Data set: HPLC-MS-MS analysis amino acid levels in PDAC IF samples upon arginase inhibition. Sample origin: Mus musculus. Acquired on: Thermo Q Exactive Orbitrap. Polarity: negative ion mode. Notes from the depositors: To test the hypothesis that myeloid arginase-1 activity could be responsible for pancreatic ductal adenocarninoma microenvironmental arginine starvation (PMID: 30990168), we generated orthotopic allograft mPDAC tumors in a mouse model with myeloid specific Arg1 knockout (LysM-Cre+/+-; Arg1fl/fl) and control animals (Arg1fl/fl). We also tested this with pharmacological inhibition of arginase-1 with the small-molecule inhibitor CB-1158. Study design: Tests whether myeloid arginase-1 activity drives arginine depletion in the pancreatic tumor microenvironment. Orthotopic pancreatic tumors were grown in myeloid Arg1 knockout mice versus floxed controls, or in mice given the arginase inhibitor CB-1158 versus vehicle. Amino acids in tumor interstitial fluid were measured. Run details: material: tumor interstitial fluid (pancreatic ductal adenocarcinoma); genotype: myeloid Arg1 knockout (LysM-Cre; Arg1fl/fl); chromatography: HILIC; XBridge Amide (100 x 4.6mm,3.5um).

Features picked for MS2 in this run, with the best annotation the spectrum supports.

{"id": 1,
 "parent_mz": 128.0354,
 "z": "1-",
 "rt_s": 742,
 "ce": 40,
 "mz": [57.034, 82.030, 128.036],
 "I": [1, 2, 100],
 "ann": ["C3H5O- loss of C2HNO2", "C4H4NO- loss of CH2O2", "C5H6NO3- (precursor)"]}
-> Ion formula C5H6NO3-; adduct and structure open.

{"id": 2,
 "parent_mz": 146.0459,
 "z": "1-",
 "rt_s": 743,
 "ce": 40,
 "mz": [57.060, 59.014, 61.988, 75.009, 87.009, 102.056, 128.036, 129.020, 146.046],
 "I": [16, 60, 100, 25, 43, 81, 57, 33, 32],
 "ann": ["", "C2H3O2- loss of C3H5NO2", "", "C2H3O3- loss of C3H5NO", "C3H3O3- loss of C2H5NO", "C4H8NO2- loss of CO2", "C5H6NO3- loss of H2O", "", "C5H8NO4- (precursor)"]}
-> Ion formula C5H8NO4-; adduct and structure open. Likely class: Carboxylic acids and derivatives.

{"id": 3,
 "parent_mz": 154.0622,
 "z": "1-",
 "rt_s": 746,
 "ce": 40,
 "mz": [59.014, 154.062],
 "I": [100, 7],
 "ann": ["C2H3O2- loss of C4H5N3", "C6H8N3O2- (precursor)"]}
-> Ion formula C6H8N3O2-; adduct and structure open. Likely class: Carboxylic acids and derivatives.

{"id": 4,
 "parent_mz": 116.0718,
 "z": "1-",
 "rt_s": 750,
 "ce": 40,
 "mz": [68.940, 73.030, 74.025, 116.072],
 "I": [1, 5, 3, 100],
 "ann": ["", "C3H5O2- loss of C2H5N", "C2H4NO2- loss of C3H6", "C5H10NO2- (precursor)"]}
-> Ion formula C5H10NO2-; adduct and structure open.

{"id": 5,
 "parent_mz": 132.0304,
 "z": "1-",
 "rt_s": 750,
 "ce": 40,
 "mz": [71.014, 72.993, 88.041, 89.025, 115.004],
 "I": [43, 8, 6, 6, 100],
 "ann": ["C3H3O2- loss of CH3NO2", "C2HO3- loss of C2H5NO", "C3H6NO2- loss of CO2", "C3H5O3- loss of HNCO", "C4H3O4- loss of NH3"]}
-> Ion formula C4H6NO4-; adduct and structure open. Likely class: Carboxylic acids and derivatives.

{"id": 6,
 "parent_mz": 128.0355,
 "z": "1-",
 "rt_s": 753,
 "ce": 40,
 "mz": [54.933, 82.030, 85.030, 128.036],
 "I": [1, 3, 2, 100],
 "ann": ["", "C4H4NO- loss of CH2O2", "C4H5O2- loss of HNCO", "C5H6NO3- (precursor)"]}
-> Ion formula C5H6NO3-; adduct and structure open.

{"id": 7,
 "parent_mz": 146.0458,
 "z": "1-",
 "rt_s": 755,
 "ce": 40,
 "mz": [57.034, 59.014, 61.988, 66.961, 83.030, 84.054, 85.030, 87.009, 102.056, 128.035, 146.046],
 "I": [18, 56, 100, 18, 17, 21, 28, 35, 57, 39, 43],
 "ann": ["C3H5O- loss of C2H3NO3", "C2H3O2- loss of C3H5NO2", "", "", "", "", "C4H5O2- loss of CH3NO2", "C3H3O3- loss of C2H5NO", "C4H8NO2- loss of CO2", "C5H6NO3- loss of H2O", "C5H8NO4- (precursor)"]}
-> Ion formula C5H8NO4-; adduct and structure open. Likely class: Carboxylic acids and derivatives.

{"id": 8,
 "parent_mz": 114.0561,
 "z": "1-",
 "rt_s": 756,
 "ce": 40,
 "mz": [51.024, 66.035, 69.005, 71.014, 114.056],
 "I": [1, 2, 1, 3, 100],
 "ann": ["C4H3- loss of CH5NO2", "C4H4N- loss of CH4O2", "", "C3H3O2- loss of C2H5N", "C5H8NO2- (precursor)"]}
-> Ion formula C5H8NO2-; adduct and structure open.

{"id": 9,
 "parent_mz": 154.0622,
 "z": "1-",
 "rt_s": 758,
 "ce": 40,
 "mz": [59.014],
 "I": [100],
 "ann": ["C2H3O2- loss of C4H5N3"]}
-> Ion formula C6H8N3O2-; adduct and structure open. Likely class: Carboxylic acids and derivatives.

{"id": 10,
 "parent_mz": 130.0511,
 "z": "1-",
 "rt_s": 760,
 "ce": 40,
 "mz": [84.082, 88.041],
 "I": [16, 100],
 "ann": ["", "C3H6NO2- loss of C2H2O"]}
-> Ion formula C5H8NO3-; adduct and structure open. Likely class: Carboxylic acids and derivatives.

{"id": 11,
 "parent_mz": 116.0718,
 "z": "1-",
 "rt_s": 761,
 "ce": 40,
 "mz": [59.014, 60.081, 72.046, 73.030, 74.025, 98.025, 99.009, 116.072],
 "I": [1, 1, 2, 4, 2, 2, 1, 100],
 "ann": ["C2H3O2- loss of C3H7N", "", "C3H6NO- loss of C2H4O", "C3H5O2- loss of C2H5N", "C2H4NO2- loss of C3H6", "", "", "C5H10NO2- (precursor)"]}
-> Ion formula C5H10NO2-; adduct and structure open. Likely class: Carboxylic acids and derivatives.

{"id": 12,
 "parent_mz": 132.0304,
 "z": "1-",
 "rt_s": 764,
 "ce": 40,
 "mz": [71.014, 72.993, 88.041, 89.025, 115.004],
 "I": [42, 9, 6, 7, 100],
 "ann": ["C3H3O2- loss of CH3NO2", "C2HO3- loss of C2H5NO", "C3H6NO2- loss of CO2", "C3H5O3- loss of HNCO", "C4H3O4- loss of NH3"]}
-> Ion formula C4H6NO4-; adduct and structure open. Likely class: Carboxylic acids and derivatives.
